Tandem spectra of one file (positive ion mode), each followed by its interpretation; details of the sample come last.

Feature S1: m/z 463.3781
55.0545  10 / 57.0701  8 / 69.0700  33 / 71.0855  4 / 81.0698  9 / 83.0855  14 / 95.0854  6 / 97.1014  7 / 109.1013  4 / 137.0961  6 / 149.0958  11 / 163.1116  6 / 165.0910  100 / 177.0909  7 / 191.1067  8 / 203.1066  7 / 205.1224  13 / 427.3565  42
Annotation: Ion formula C29H51O4+; adduct and structure open. Likely class: Prenol lipids. Eluted at 529 s.
Peak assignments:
55.0545: C4H7+
57.0701: C4H9+
69.0700: C5H9+
71.0855: C5H11+
81.0698: C6H9+
83.0855: C6H11+
95.0854: C7H11+
97.1014: C7H13+
109.1013: C8H13+
137.0961: C9H13O+
149.0958: C10H13O+
163.1116: C11H15O+
165.0910: C10H13O2+
177.0909: C11H13O2+
191.1067: C12H15O2+
203.1066: C13H15O2+
205.1224: C13H17O2+
427.3565: C29H47O2+

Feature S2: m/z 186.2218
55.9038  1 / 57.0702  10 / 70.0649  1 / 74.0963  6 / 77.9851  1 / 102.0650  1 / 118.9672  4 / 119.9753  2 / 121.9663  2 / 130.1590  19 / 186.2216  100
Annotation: Ion formula C12H28N+; adduct and structure open. Likely class: Organonitrogen compounds. Eluted at 532 s.
Peak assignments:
57.0702: C4H9+
74.0963: C4H12N+
130.1590: C8H20N+
186.2216: C12H28N+ precursor

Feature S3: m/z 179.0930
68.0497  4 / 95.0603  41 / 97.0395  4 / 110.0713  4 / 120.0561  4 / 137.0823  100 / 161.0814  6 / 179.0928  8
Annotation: Ion formula C8H11N4O+; adduct and structure open. Eluted at 494 s.
Peak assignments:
68.0497: C4H6N+
95.0603: C5H7N2+
97.0395: C4H5N2O+
110.0713: C5H8N3+
120.0561: C6H6N3+
137.0823: C6H9N4+
161.0814: C8H9N4+
179.0928: C8H11N4O+ precursor

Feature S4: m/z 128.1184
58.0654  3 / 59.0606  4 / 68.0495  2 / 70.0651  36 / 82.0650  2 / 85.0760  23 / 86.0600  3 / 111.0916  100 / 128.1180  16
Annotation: Ion formula C6H14N3+; adduct and structure open. Eluted at 493 s.
Peak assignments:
59.0606: C2H7N2+
70.0651: C4H8N+
85.0760: C4H9N2+
111.0916: C6H11N2+
128.1180: C6H14N3+ precursor
Ranked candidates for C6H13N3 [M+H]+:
(2-methyl-1,4,5,6-tetrahydropyrimidin-6-yl)methanamine, CC1=NCCC(CN)N1, p=0.10
3-(3-aminopropylamino)propanenitrile, N#CCCNCCCN, p=0.06
something else, p=0.84

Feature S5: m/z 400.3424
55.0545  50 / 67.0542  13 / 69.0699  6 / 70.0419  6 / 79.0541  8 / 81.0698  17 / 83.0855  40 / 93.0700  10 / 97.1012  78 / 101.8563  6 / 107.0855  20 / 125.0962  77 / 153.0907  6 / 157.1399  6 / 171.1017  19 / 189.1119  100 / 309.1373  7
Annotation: Ion formula C23H46NO4+; adduct and structure open. Likely class: Fatty Acyls. Eluted at 478 s.
Peak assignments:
55.0545: C4H7+
67.0542: C5H7+
69.0699: C5H9+
79.0541: C6H7+
81.0698: C6H9+
83.0855: C6H11+
93.0700: C7H9+
97.1012: C7H13+
107.0855: C8H11+
125.0962: C8H13O+
153.0907: C9H13O2+
171.1017: C9H15O3+
189.1119: C9H17O4+

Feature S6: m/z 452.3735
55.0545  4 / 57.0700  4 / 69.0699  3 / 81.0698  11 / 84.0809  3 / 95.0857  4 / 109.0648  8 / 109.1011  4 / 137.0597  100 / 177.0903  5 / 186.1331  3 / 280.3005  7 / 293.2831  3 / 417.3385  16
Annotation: Ion formula probably C27H50NO4+. Eluted at 492 s.
Peak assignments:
57.0700: C4H9+
81.0698: C6H9+
95.0857: C7H11+
109.0648: C7H9O+
137.0597: C8H9O2+
177.0903: C11H13O2+
280.3005: C19H38N+

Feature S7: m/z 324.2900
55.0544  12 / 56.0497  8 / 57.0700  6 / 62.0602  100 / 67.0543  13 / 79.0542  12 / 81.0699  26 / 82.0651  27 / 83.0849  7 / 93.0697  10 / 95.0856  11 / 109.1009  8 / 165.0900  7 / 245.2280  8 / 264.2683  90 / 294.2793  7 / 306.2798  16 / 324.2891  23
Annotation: Level 3: NAE 18:2 | C20H37NO2 | [M+H]+. Eluted at 486 s.
Peak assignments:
55.0544: C4H7+
56.0497: C3H6N+
57.0700: C4H9+
62.0602: C2H8NO+
67.0543: C5H7+
79.0542: C6H7+
81.0699: C6H9+
82.0651: C5H8N+
83.0849: C6H11+
93.0697: C7H9+
95.0856: C7H11+
109.1009: C8H13+
165.0900: C10H13O2+
264.2683: C18H34N+
294.2793: C19H36NO+
306.2798: C20H36NO+
324.2891: C20H38NO2+ precursor

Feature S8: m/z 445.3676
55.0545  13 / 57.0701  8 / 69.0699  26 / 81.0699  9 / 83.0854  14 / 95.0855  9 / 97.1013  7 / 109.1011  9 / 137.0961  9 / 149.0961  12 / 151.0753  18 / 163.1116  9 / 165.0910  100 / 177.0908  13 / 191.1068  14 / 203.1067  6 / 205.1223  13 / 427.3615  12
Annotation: Ion formula C29H49O3+; adduct and structure open. Likely class: Prenol lipids. Eluted at 536 s.
Peak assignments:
55.0545: C4H7+
57.0701: C4H9+
69.0699: C5H9+
81.0699: C6H9+
83.0854: C6H11+
95.0855: C7H11+
97.1013: C7H13+
109.1011: C8H13+
137.0961: C9H13O+
149.0961: C10H13O+
151.0753: C9H11O2+
163.1116: C11H15O+
165.0910: C10H13O2+
177.0908: C11H13O2+
191.1068: C12H15O2+
203.1067: C13H15O2+
205.1223: C13H17O2+

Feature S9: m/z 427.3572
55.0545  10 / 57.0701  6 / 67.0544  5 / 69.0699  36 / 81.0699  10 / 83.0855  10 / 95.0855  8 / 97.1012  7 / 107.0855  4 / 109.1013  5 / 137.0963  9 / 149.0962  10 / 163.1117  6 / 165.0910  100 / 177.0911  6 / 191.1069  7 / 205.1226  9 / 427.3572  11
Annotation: Ion formula C29H47O2+; adduct and structure open. Likely class: Prenol lipids. Eluted at 528 s.
Peak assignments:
55.0545: C4H7+
57.0701: C4H9+
67.0544: C5H7+
69.0699: C5H9+
81.0699: C6H9+
83.0855: C6H11+
95.0855: C7H11+
97.1012: C7H13+
109.1013: C8H13+
137.0963: C9H13O+
149.0962: C10H13O+
163.1117: C11H15O+
165.0910: C10H13O2+
177.0911: C11H13O2+
191.1069: C12H15O2+
205.1226: C13H17O2+
427.3572: C29H47O2+ precursor

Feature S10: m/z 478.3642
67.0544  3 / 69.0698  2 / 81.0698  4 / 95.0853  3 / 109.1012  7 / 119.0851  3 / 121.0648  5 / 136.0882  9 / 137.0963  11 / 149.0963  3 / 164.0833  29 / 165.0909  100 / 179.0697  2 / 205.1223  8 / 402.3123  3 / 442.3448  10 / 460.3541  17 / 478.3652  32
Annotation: Formula C27H47N3O4 ([M+H]+), rings plus double bonds: 6. No structure assigned. Eluted at 492 s.
Peak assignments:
81.0698: C6H9+
109.1012: C8H13+
121.0648: C8H9O+
137.0963: C9H13O+
164.0833: C10H12O2+•
165.0909: C10H13O2+
205.1223: C13H17O2+
460.3541: C27H46N3O3+
478.3652: C27H48N3O4+ precursor

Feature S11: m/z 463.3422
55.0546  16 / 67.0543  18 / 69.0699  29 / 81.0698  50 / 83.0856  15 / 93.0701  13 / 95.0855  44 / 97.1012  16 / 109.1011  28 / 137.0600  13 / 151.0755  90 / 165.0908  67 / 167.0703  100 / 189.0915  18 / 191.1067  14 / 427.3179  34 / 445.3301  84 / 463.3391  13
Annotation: Ion formula C28H47O5+; adduct and structure open. Likely class: Prenol lipids. Eluted at 490 s.
Peak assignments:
55.0546: C4H7+
67.0543: C5H7+
69.0699: C5H9+
81.0698: C6H9+
83.0856: C6H11+
93.0701: C7H9+
95.0855: C7H11+
97.1012: C7H13+
109.1011: C8H13+
137.0600: C8H9O2+
151.0755: C9H11O2+
165.0908: C10H13O2+
167.0703: C9H11O3+
189.0915: C12H13O2+
191.1067: C12H15O2+
445.3301: C28H45O4+
463.3391: C28H47O5+ precursor

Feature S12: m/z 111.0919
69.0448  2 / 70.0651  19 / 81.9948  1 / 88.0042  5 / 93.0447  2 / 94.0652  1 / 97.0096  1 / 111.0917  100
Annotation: Ion formula C6H11N2+; adduct and structure open. Eluted at 519 s.
Peak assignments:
69.0448: C3H5N2+
70.0651: C4H8N+
94.0652: C6H8N+
111.0917: C6H11N2+ precursor

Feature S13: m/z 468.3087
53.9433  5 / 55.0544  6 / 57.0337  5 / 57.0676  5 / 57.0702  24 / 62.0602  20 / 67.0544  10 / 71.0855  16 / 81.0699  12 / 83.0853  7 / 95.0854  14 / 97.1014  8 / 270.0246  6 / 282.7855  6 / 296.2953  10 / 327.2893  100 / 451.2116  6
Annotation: Level 3: LPE 17:0 | C22H46NO7P | [M+H]+. Eluted at 477 s.
Peak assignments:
55.0544: C4H7+
57.0337: C3H5O+
57.0702: C4H9+
62.0602: C2H8NO+
67.0544: C5H7+
71.0855: C5H11+
81.0699: C6H9+
83.0853: C6H11+
95.0854: C7H11+
97.1014: C7H13+
296.2953: C19H38NO+
327.2893: C20H39O3+

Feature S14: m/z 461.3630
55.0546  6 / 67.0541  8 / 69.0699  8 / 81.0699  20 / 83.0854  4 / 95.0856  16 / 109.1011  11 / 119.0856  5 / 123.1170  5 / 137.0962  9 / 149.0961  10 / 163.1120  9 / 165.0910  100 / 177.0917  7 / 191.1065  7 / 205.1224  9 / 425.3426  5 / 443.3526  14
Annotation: Ion formula C29H49O4+; adduct and structure open. Likely class: Prenol lipids. Eluted at 488 s.
Peak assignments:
55.0546: C4H7+
67.0541: C5H7+
69.0699: C5H9+
81.0699: C6H9+
95.0856: C7H11+
109.1011: C8H13+
119.0856: C9H11+
123.1170: C9H15+
137.0962: C9H13O+
149.0961: C10H13O+
163.1120: C11H15O+
165.0910: C10H13O2+
177.0917: C11H13O2+
191.1065: C12H15O2+
205.1224: C13H17O2+
425.3426: C29H45O2+
443.3526: C29H47O3+

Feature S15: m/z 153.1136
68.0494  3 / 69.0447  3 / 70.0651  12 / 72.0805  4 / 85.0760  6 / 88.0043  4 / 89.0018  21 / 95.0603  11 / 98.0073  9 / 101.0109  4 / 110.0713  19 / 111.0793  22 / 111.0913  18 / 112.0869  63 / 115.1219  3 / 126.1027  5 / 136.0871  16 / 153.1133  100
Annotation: Ion formula C7H13N4+; adduct and structure open. Eluted at 494 s.
Peak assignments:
68.0494: C4H6N+
69.0447: C3H5N2+
70.0651: C4H8N+
72.0805: C4H10N+
85.0760: C4H9N2+
95.0603: C5H7N2+
110.0713: C5H8N3+
111.0913: C6H11N2+
112.0869: C5H10N3+
126.1027: C6H12N3+
136.0871: C7H10N3+
153.1133: C7H13N4+ precursor

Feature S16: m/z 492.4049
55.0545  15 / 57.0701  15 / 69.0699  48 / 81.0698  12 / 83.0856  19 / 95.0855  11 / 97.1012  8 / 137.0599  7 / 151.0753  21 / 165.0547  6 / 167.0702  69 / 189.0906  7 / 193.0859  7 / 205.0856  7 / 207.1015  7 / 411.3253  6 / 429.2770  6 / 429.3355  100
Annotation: Likely formula C30H50O4 ([M+NH4]+, ion C30H54NO4+). Eluted at 534 s.
Peak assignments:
55.0545: C4H7+
57.0701: C4H9+
69.0699: C5H9+
81.0698: C6H9+
83.0856: C6H11+
95.0855: C7H11+
97.1012: C7H13+
137.0599: C8H9O2+
151.0753: C9H11O2+
165.0547: C9H9O3+
167.0702: C9H11O3+
189.0906: C12H13O2+
193.0859: C11H13O3+
205.0856: C12H13O3+
207.1015: C12H15O3+
411.3253: C28H43O2+
429.3355: C28H45O3+

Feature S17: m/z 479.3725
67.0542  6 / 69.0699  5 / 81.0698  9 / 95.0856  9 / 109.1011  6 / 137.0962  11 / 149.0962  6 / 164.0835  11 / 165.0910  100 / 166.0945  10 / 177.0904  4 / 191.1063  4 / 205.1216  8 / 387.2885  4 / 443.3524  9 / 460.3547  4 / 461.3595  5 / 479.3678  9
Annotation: Likely formula C29H50O5 ([M+H]+, ion C29H51O5+). Likely class: Prenol lipids. Eluted at 489 s.
Peak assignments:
67.0542: C5H7+
69.0699: C5H9+
81.0698: C6H9+
95.0856: C7H11+
109.1011: C8H13+
137.0962: C9H13O+
149.0962: C10H13O+
164.0835: C10H12O2+•
165.0910: C10H13O2+
191.1063: C12H15O2+
205.1216: C13H17O2+
443.3524: C29H47O3+
479.3678: C29H51O5+ precursor
Ranked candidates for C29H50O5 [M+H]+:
Cc1c(C)c2c(c(C)c1O)CCC(C)(CCCC(C)CCCC(C)(O)CCC(O)C(C)(C)O)O2, p=0.30
Cc1c(C)c2c(c(C)c1O)CCC(C)(CCCC(CO)CCCC(CO)CCCC(C)CO)O2, p=0.13
CCC(O)C(O)CCC(C)(O)CCCC(C)CCCC1(C)CCc2c(C)c(O)c(C)c(C)c2O1, p=0.07
something else, p=0.50

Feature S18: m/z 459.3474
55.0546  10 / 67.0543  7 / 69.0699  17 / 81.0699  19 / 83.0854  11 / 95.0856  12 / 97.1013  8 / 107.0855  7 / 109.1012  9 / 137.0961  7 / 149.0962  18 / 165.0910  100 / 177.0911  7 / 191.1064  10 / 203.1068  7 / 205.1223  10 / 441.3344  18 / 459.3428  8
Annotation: Likely formula C29H46O4 ([M+H]+, ion C29H47O4+). Likely class: Prenol lipids. Eluted at 516 s.
Peak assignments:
55.0546: C4H7+
67.0543: C5H7+
69.0699: C5H9+
81.0699: C6H9+
83.0854: C6H11+
95.0856: C7H11+
97.1013: C7H13+
107.0855: C8H11+
109.1012: C8H13+
137.0961: C9H13O+
149.0962: C10H13O+
165.0910: C10H13O2+
177.0911: C11H13O2+
191.1064: C12H15O2+
203.1068: C13H15O2+
205.1223: C13H17O2+
459.3428: C29H47O4+ precursor
Ranked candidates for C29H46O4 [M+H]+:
CC(=CCCC(C)CCCC(C)CCCC1(C)CCc2c(C)c(O)c(C)c(C)c2O1)C(=O)O (in silico), p=0.14
Cc1c(C)c2c(c(C=O)c1O)CCC(C)(C(=O)CCC(C)CCCC(C)CCCC(C)C)O2, p=0.10
something else, p=0.76

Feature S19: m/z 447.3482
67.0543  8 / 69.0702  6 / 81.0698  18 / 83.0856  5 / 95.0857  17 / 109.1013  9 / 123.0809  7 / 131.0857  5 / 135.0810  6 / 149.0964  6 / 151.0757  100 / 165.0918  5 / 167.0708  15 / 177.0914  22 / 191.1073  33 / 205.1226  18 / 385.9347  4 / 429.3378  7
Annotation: Ion formula C28H47O4+; adduct and structure open. Likely class: Prenol lipids. Eluted at 508 s.
Peak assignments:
67.0543: C5H7+
69.0702: C5H9+
81.0698: C6H9+
83.0856: C6H11+
95.0857: C7H11+
109.1013: C8H13+
123.0809: C8H11O+
131.0857: C10H11+
135.0810: C9H11O+
149.0964: C10H13O+
151.0757: C9H11O2+
165.0918: C10H13O2+
167.0708: C9H11O3+
177.0914: C11H13O2+
191.1073: C12H15O2+
205.1226: C13H17O2+
429.3378: C28H45O3+

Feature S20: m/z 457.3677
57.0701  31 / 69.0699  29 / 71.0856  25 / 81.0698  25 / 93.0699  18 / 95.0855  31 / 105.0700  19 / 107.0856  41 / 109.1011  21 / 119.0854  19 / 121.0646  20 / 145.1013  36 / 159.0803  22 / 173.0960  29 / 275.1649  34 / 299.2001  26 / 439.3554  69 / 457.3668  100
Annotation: Ion formula C30H49O3+; adduct and structure open. Eluted at 518 s.
Peak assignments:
57.0701: C4H9+
69.0699: C5H9+
71.0856: C5H11+
81.0698: C6H9+
93.0699: C7H9+
95.0855: C7H11+
105.0700: C8H9+
107.0856: C8H11+
109.1011: C8H13+
119.0854: C9H11+
121.0646: C8H9O+
145.1013: C11H13+
159.0803: C11H11O+
173.0960: C12H13O+
275.1649: C17H23O3+
299.2001: C20H27O2+
439.3554: C30H47O2+
457.3668: C30H49O3+ precursor

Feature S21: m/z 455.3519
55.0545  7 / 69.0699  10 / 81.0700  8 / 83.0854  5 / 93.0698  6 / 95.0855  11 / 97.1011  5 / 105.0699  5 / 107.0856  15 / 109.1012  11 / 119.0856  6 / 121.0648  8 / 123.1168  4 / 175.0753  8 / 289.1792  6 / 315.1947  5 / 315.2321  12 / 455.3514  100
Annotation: Ion formula C30H47O3+; adduct and structure open. Eluted at 510 s.
Peak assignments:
55.0545: C4H7+
69.0699: C5H9+
81.0700: C6H9+
83.0854: C6H11+
93.0698: C7H9+
95.0855: C7H11+
97.1011: C7H13+
105.0699: C8H9+
107.0856: C8H11+
109.1012: C8H13+
119.0856: C9H11+
121.0648: C8H9O+
123.1168: C9H15+
175.0753: C11H11O2+
289.1792: C18H25O3+
315.1947: C20H27O3+
315.2321: C21H31O2+
455.3514: C30H47O3+ precursor

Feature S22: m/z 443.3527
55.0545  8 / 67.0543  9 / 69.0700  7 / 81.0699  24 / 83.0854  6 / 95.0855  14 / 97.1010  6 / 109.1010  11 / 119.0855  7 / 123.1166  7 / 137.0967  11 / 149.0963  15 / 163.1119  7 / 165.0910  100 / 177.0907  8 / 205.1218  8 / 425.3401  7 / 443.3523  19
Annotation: Ion formula C29H47O3+; adduct and structure open. Likely class: Prenol lipids. Eluted at 485 s.
Peak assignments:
55.0545: C4H7+
67.0543: C5H7+
69.0700: C5H9+
81.0699: C6H9+
83.0854: C6H11+
95.0855: C7H11+
97.1010: C7H13+
109.1010: C8H13+
119.0855: C9H11+
123.1166: C9H15+
137.0967: C9H13O+
149.0963: C10H13O+
163.1119: C11H15O+
165.0910: C10H13O2+
177.0907: C11H13O2+
205.1218: C13H17O2+
425.3401: C29H45O2+
443.3523: C29H47O3+ precursor

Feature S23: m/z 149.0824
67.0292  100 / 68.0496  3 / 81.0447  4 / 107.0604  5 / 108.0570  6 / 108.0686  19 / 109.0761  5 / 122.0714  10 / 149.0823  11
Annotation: Ion formula C7H9N4+; adduct and structure open. Eluted at 545 s.
Peak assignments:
67.0292: C3H3N2+
107.0604: C6H7N2+
108.0686: C6H8N2+•
109.0761: C6H9N2+
122.0714: C6H8N3+
149.0823: C7H9N4+ precursor

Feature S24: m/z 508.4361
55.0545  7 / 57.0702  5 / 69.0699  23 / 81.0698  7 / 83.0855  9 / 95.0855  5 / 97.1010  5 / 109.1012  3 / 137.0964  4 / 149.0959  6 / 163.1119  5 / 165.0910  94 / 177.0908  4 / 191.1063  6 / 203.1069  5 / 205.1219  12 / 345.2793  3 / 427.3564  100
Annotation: Ion formula C31H58NO4+; adduct and structure open. Likely class: Prenol lipids. Eluted at 529 s.
Peak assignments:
55.0545: C4H7+
57.0702: C4H9+
69.0699: C5H9+
81.0698: C6H9+
83.0855: C6H11+
95.0855: C7H11+
97.1010: C7H13+
137.0964: C9H13O+
149.0959: C10H13O+
163.1119: C11H15O+
165.0910: C10H13O2+
177.0908: C11H13O2+
191.1063: C12H15O2+
203.1069: C13H15O2+
205.1219: C13H17O2+
427.3564: C29H47O2+

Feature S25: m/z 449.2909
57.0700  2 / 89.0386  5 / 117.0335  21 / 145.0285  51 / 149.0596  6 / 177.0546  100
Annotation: Likely formula C26H40O6 ([M+H]+, ion C26H41O6+). Likely class: Cinnamic acids and derivatives. Eluted at 491 s.
Peak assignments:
89.0386: C7H5+
117.0335: C8H5O+
145.0285: C9H5O2+
149.0596: C9H9O2+
177.0546: C10H9O3+
Ranked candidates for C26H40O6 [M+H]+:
16-feruloyloxypalmitic acid, COc1cc(C=CC(=O)OCCCCCCCCCCCCCCCC(=O)O)ccc1O, p=0.48
COC(=O)CCCCCCCCCCCCCCOC(=O)C=Cc1ccc(O)c(OC)c1 (in silico), p=0.03
something else, p=0.49

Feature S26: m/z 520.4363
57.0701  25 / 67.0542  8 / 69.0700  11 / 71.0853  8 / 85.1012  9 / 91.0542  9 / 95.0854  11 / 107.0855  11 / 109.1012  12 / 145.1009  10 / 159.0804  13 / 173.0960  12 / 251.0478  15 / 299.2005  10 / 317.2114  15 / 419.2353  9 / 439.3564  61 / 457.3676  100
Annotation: Likely formula C32H54O4 ([M+NH4]+, ion C32H58NO4+). Eluted at 520 s.
Peak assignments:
57.0701: C4H9+
67.0542: C5H7+
69.0700: C5H9+
71.0853: C5H11+
85.1012: C6H13+
91.0542: C7H7+
95.0854: C7H11+
107.0855: C8H11+
109.1012: C8H13+
145.1009: C11H13+
159.0804: C11H11O+
173.0960: C12H13O+
439.3564: C30H47O2+
457.3676: C30H49O3+
Ranked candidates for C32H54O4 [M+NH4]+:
diethyl 3,5-didecylbenzene-1,2-dicarboxylate, CCCCCCCCCCc1cc(CCCCCCCCCC)c(C(=O)OCC)c(C(=O)OCC)c1, p=0.15
something else, p=0.85

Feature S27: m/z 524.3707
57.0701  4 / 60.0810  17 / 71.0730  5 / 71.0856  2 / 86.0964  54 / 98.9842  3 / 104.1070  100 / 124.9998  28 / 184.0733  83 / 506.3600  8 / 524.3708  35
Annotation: Lipid: LPC 18:0 (C26H54NO7P, [M+H]+). Eluted at 497 s.
Peak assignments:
60.0810: C3H10N+
86.0964: C5H12N+
104.1070: C5H14NO+
124.9998: C2H6O4P+
184.0733: C5H15NO4P+
506.3600: C26H53NO6P+
524.3708: C26H55NO7P+ precursor

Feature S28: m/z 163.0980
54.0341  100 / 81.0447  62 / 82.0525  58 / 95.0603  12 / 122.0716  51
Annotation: Ion formula C8H11N4+; adduct and structure open. Eluted at 494 s.
Peak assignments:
54.0341: C3H4N+
81.0447: C4H5N2+
95.0603: C5H7N2+
122.0716: C6H8N3+

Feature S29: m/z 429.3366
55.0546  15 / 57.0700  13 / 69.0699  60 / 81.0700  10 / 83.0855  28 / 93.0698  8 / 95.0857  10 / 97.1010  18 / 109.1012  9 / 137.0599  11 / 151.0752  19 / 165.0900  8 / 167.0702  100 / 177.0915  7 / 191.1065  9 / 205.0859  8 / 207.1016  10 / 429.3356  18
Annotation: Ion formula C28H45O3+; adduct and structure open. Likely class: Prenol lipids. Eluted at 537 s.
Peak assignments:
55.0546: C4H7+
57.0700: C4H9+
69.0699: C5H9+
81.0700: C6H9+
83.0855: C6H11+
93.0698: C7H9+
95.0857: C7H11+
97.1010: C7H13+
109.1012: C8H13+
137.0599: C8H9O2+
151.0752: C9H11O2+
165.0900: C10H13O2+
167.0702: C9H11O3+
177.0915: C11H13O2+
191.1065: C12H15O2+
205.0859: C12H13O3+
207.1016: C12H15O3+
429.3356: C28H45O3+ precursor

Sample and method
Source: Mus musculus
MS platform: Q Exactive
Title: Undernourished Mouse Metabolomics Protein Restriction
